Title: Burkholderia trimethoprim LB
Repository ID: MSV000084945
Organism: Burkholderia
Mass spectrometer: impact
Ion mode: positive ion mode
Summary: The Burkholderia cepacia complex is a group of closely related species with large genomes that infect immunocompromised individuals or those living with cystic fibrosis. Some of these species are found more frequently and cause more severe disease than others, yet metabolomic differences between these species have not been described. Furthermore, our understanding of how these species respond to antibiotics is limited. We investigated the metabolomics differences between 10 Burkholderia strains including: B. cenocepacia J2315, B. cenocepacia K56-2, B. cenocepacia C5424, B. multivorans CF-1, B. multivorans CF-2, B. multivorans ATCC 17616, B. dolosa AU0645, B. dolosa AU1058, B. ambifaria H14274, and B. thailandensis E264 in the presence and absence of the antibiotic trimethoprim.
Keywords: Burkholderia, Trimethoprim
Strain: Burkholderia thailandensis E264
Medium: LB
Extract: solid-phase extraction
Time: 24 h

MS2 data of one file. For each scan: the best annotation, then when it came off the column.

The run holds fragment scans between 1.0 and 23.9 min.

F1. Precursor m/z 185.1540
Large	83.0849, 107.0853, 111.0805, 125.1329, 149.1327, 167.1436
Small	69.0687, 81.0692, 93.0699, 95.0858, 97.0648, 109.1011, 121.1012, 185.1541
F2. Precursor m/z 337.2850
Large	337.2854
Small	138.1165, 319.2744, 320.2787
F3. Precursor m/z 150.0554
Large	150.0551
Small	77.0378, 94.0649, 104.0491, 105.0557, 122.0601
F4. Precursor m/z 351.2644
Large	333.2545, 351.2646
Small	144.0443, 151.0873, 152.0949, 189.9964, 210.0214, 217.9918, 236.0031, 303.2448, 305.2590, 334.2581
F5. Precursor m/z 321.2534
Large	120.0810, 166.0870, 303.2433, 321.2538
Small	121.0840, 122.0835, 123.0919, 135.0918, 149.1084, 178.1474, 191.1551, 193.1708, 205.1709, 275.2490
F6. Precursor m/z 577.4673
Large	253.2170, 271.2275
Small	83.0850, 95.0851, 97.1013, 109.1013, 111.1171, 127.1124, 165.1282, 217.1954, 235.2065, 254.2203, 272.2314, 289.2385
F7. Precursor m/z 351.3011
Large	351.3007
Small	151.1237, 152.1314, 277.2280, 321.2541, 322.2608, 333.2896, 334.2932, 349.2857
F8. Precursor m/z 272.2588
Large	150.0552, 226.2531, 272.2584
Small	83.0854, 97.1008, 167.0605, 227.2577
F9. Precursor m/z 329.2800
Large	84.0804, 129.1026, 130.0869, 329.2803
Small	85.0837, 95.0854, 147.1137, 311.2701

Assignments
F1 (185.1540): Putatively delta-Undecalactone (C11H20O2, [M+H]+): CCCCCCC1CCCC(=O)O1 The isomer gamma-Undecalactone (CCCCCCCC1CCC(=O)O1) fits about as well. (Organoheterocyclic compounds > Lactones). It comes off at 10.6 min.
Annotated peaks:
- 185.1541 C11H21O2+ precursor
- 167.1436 C11H19O+ (loss of H2O)
- 149.1327 C11H17+ (loss of 2 H2O)
- 121.1012 C9H13+ (loss of C2H8O2)
- 111.0805 C7H11O+ (loss of C4H10O)
- 109.1011 C8H13+ (loss of C3H8O2)
- 107.0853 C8H11+ (loss of C3H10O2)
- 97.0648 C6H9O+ (loss of C5H12O)
- 95.0858 C7H11+ (loss of C4H10O2)
- 93.0699 C7H9+ (loss of C4H12O2)
- 83.0849 C6H11+
- 81.0692 C6H9+
F2 (337.2850): The ion is C20H37N2O2+. It comes off at 8.8 min.
Annotated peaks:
- 337.2854 C20H37N2O2+ precursor
- 319.2744 C20H35N2O+ (loss of H2O)
F3 (150.0554): The ion is C8H8NO2+. It comes off at 13.2 min.
Annotated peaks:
- 150.0551 C8H8NO2+ precursor
- 122.0601 C7H8NO+ (loss of CO)
- 104.0491 C7H6N+ (loss of CH2O2)
- 94.0649 C6H8N+ (loss of C2O2)
- 77.0378 C6H5+ (loss of C2H3NO2)
F4 (351.2644): The ion is C20H35N2O3+. It comes off at 8.3 min.
Annotated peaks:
- 351.2646 C20H35N2O3+ precursor
- 333.2545 C20H33N2O2+ (loss of H2O)
- 305.2590 C19H33N2O+ (loss of CH2O2)
- 303.2448 C19H31N2O+ (loss of CH4O2)
- 151.0873 C8H11N2O+
- 144.0443 C9H6NO+
F5 (321.2534): C19H33N2O2+; most likely C19H32N2O2 as [M+H]+. No structure assigned. It comes off at 11.5 min.
Annotated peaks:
- 321.2538 C19H33N2O2+ precursor
- 303.2433 C19H31N2O+ (loss of H2O)
- 275.2490 C18H31N2+ (loss of CH2O2)
- 205.1709 C13H21N2+
- 193.1708 C12H21N2+
- 191.1551 C12H19N2+
- 178.1474 C11H18N2+•
- 166.0870 C9H12NO2+
- 149.1084 C9H13N2+
- 135.0918 C8H11N2+
- 123.0919 C7H11N2+
F6 (577.4673): The ion is C32H65O8+. It comes off at 9.2 min.
Annotated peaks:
- 289.2385 C16H33O4+
- 271.2275 C16H31O3+
- 253.2170 C16H29O2+
- 235.2065 C16H27O+
- 217.1954 C16H25+
- 165.1282 C11H17O+
- 127.1124 C8H15O+
- 111.1171 C8H15+
- 109.1013 C8H13+
- 97.1013 C7H13+
- 95.0851 C7H11+
- 83.0850 C6H11+
F7 (351.3011): C21H39N2O2+; most likely C21H38N2O2 as [M+H]+. No structure assigned. It comes off at 9.2 min.
Annotated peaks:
- 351.3007 C21H39N2O2+ precursor
- 333.2896 C21H37N2O+ (loss of H2O)
- 322.2608 C19H34N2O2+•
- 321.2541 C19H33N2O2+ (loss of C2H6)
- 277.2280 C17H29N2O+ (loss of C4H10O)
- 151.1237 C9H15N2+
F8 (272.2588): C16H34NO2+; most likely C16H33NO2 as [M+H]+. No structure assigned. It comes off at 10.7 min.
Structure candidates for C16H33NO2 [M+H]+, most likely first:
- 2-aminohexadecanoic acid, CCCCCCCCCCCCCCC(N)C(=O)O 50%
- other 50%
Annotated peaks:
- 272.2584 C16H34NO2+ precursor
- 226.2531 C15H32N+ (loss of CH2O2)
- 97.1008 C7H13+
- 83.0854 C6H11+
F9 (329.2800): Neutral formula C18H36N2O3 ([M+H]+); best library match Lys-C12:0, SMILES CCCCCCCCCCCC(=O)NC(CCCCN)C(=O)O. Branching and double-bond position are not determined by this spectrum. Compound class: Carboxylic acids and derivatives. It comes off at 8.8 min.
Annotated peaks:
- 329.2803 C18H37N2O3+ precursor
- 311.2701 C18H35N2O2+ (loss of H2O)
- 147.1137 C6H15N2O2+
- 130.0869 C6H12NO2+
- 129.1026 C6H13N2O+
- 95.0854 C7H11+
- 84.0804 C5H10N+
